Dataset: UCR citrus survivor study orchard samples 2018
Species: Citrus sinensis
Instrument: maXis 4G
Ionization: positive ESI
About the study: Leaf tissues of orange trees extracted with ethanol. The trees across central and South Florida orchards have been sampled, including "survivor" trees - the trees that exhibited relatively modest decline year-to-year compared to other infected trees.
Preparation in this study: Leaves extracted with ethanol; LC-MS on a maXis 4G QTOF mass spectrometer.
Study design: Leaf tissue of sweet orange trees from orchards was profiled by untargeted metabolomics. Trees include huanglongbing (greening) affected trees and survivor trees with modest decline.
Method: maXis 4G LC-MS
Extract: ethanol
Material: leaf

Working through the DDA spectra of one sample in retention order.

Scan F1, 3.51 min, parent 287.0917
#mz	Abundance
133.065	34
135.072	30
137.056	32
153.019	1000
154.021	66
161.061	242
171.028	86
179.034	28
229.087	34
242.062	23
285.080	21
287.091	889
Level 2: isosakuranetin | C16H14O5 | [M+H]+ | COc1ccc(C2CC(=O)c3c(O)cc(O)cc3O2)cc1

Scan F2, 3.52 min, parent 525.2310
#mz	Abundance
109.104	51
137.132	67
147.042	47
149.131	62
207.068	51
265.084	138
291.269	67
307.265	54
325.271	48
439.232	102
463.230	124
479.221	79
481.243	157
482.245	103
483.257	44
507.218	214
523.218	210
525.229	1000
The ion is C24H38NaO11+.

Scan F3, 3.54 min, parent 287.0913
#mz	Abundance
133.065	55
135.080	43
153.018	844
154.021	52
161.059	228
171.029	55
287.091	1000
isosakuranetin, C16H14O5, [M+H]+, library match (level 2). SMILES COc1ccc(C2CC(=O)c3c(O)cc(O)cc3O2)cc1 A positional isomer or stereoisomer could give the same spectrum.

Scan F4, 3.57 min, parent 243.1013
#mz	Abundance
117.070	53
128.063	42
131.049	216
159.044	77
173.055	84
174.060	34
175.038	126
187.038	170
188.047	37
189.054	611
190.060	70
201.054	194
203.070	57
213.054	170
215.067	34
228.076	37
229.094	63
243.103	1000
The ion is C15H15O3+.

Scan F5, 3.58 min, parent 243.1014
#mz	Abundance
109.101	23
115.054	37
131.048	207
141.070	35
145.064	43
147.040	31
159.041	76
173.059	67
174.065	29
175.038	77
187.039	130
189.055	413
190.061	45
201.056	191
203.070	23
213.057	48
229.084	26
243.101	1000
The ion is C15H15O3+.

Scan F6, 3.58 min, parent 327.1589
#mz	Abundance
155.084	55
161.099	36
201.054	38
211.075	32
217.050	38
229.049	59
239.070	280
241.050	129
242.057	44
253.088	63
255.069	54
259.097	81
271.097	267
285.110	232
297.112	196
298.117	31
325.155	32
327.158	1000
C20H23O4+; most likely C20H22O4 as [M+H]+. No structure assigned.
Structure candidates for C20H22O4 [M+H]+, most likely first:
- 0.29 Dentatin, C=CC(C)(C)c1c2c(c(OC)c3ccc(=O)oc13)C=CC(C)(C)O2
- 0.17 C=CC(C)(C)c1c(OC)c2c(c3ccc(=O)oc13)OC(C)(C)C=C2
- 0.54 other

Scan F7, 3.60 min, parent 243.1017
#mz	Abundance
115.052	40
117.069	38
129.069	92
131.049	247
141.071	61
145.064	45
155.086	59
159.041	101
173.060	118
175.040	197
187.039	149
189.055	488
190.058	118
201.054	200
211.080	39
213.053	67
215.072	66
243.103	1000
The ion is C15H15O3+.

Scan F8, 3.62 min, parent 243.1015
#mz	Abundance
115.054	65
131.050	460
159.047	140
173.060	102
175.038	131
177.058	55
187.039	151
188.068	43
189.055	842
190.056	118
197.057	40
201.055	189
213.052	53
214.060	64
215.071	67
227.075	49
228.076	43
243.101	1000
The ion is C15H15O3+.

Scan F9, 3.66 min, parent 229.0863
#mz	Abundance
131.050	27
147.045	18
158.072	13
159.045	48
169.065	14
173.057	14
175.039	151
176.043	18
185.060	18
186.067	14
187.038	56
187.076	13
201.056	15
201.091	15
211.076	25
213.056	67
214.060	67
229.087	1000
C14H13O3+; most likely C14H12O3 as [M+H]+. No structure assigned. Likely class: Coumarins and derivatives.
Structure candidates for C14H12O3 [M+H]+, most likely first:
- 0.19 Seselin, CC1(C)C=Cc2c(ccc3ccc(=O)oc23)O1
- 0.11 Xanthyletin, CC1(C)C=Cc2cc3ccc(=O)oc3cc2O1
- 0.70 other

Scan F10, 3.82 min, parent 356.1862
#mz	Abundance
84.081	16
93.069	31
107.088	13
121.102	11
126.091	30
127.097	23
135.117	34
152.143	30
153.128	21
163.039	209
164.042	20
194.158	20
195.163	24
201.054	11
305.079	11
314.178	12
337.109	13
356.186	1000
The ion is C21H26NO4+.

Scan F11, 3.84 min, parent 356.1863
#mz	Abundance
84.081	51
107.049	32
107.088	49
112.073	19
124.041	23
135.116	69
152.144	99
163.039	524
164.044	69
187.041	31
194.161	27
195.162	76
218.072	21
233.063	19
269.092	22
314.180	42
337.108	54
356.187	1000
The ion is C21H26NO4+.

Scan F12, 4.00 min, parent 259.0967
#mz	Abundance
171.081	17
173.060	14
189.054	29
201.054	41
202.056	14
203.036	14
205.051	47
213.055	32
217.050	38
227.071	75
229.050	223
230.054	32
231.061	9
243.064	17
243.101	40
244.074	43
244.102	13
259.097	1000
The ion is C15H15O4+.

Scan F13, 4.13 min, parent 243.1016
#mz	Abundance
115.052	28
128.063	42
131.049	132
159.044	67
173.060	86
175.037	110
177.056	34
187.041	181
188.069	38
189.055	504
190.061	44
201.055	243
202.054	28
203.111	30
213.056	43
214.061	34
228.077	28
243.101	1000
The ion is C15H15O3+. Likely class: Coumarins and derivatives.

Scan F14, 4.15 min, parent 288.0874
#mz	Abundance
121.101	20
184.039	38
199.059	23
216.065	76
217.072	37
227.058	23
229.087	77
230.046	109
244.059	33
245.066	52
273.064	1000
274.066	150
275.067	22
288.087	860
C15H14NO5+; most likely C15H13NO5 as [M+H]+. No structure assigned.

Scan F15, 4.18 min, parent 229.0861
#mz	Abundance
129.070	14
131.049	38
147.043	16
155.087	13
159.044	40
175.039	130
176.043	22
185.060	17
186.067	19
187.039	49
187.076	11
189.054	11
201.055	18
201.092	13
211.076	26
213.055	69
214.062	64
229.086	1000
The ion is C14H13O3+. Likely class: Coumarins and derivatives.

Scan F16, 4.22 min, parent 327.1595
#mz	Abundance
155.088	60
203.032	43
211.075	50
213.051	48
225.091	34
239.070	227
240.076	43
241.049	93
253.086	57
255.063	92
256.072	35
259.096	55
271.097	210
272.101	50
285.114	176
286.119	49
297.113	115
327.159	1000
C20H23O4+; most likely C20H22O4 as [M+H]+. No structure assigned.
Structure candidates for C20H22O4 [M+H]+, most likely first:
- 0.29 Dentatin, C=CC(C)(C)c1c2c(c(OC)c3ccc(=O)oc13)C=CC(C)(C)O2
- 0.17 C=CC(C)(C)c1c(OC)c2c(c3ccc(=O)oc13)OC(C)(C)C=C2
- 0.54 other

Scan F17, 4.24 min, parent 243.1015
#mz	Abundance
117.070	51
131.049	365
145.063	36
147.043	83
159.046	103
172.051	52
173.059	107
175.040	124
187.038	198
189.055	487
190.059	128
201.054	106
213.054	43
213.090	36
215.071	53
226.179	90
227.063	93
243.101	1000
The ion is C15H15O3+.

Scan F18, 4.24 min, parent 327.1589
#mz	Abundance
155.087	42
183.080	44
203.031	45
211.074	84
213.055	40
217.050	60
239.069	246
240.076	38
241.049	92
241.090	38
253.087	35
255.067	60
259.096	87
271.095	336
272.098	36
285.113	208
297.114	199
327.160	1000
C20H23O4+; most likely C20H22O4 as [M+H]+. No structure assigned.
Structure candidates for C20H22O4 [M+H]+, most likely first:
- 0.29 Dentatin, C=CC(C)(C)c1c2c(c(OC)c3ccc(=O)oc13)C=CC(C)(C)O2
- 0.17 C=CC(C)(C)c1c(OC)c2c(c3ccc(=O)oc13)OC(C)(C)C=C2
- 0.54 other

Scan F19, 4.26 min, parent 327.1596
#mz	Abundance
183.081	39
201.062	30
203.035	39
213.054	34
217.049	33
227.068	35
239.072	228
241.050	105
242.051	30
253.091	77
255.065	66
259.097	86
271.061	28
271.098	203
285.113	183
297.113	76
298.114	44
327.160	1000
C20H23O4+; most likely C20H22O4 as [M+H]+. No structure assigned.
Structure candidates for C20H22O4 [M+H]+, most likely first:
- 0.29 Dentatin, C=CC(C)(C)c1c2c(c(OC)c3ccc(=O)oc13)C=CC(C)(C)O2
- 0.17 C=CC(C)(C)c1c(OC)c2c(c3ccc(=O)oc13)OC(C)(C)C=C2
- 0.54 other

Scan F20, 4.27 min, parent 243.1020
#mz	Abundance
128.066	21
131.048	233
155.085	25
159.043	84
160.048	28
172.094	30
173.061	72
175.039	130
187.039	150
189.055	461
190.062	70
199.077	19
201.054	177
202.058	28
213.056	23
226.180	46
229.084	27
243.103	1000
The ion is C15H15O3+.

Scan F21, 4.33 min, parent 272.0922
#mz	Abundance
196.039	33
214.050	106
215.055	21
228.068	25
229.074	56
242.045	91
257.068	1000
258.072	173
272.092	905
C15H14NO4+; most likely C15H13NO4 as [M+H]+. No structure assigned.

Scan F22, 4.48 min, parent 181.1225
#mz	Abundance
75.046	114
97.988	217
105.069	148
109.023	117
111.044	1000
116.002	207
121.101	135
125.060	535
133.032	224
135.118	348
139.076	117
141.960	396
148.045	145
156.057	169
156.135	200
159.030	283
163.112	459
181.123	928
C11H17O2+; most likely C11H16O2 as [M+H]+. No structure assigned.
Structure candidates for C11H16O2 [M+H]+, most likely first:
- 0.26 Dihydroactinidiolide, CC1(C)CCCC2(C)OC(=O)C=C12
- 0.08 7,9-dimethyl-1-oxaspiro[4.5]dec-2-en-4-one, CC1CC(C)CC2(C1)OC=CC2=O
- 0.06 4,4,5-trimethyl-2,3,5,6-tetrahydrocyclopenta[b]pyran-7-one, CC1CC(=O)C2=C1C(C)(C)CCO2
- 0.60 other

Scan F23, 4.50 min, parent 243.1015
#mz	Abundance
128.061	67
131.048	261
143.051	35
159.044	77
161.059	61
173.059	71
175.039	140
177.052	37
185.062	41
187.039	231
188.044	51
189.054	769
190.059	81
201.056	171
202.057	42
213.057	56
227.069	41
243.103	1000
The ion is C15H15O3+.

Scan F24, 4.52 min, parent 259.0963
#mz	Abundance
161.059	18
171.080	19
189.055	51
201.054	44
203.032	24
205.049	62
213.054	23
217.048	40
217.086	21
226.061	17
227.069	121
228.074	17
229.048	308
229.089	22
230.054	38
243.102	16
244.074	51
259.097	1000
C15H15O4+; most likely C15H14O4 as [M+H]+. No structure assigned.
Structure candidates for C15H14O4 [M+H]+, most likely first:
- 0.24 Xanthoxyletin, COc1c2c(cc3oc(=O)ccc13)OC(C)(C)C=C2
- 0.07 5-Methoxyseselin, COc1cc2c(c3oc(=O)ccc13)C=CC(C)(C)O2
- 0.69 other

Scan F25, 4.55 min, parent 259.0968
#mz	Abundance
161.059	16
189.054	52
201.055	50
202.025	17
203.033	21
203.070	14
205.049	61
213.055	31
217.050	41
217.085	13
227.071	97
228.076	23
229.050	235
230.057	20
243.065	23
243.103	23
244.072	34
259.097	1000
The ion is C15H15O4+. Likely class: Coumarins and derivatives.

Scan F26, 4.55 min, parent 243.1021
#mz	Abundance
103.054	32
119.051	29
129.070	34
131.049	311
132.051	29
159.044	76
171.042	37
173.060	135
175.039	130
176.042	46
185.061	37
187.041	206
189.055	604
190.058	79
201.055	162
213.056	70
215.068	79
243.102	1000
The ion is C15H15O3+. Likely class: Coumarins and derivatives.

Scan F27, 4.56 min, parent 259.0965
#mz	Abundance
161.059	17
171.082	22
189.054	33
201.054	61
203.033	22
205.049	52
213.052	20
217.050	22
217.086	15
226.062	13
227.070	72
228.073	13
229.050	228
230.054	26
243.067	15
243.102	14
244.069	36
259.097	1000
The ion is C15H15O4+.

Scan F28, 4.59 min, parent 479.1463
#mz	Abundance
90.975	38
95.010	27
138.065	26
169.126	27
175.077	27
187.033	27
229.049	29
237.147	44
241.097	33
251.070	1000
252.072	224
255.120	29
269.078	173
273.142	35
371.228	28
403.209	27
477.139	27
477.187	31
The ion is C28H24NaO6+.

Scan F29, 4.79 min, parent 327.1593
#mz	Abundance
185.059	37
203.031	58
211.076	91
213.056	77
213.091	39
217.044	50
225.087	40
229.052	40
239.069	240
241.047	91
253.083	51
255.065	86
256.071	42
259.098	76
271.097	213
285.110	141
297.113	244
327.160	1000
C20H23O4+; most likely C20H22O4 as [M+H]+. No structure assigned.
Structure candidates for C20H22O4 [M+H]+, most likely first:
- 0.29 Dentatin, C=CC(C)(C)c1c2c(c(OC)c3ccc(=O)oc13)C=CC(C)(C)O2
- 0.17 C=CC(C)(C)c1c(OC)c2c(c3ccc(=O)oc13)OC(C)(C)C=C2
- 0.54 other
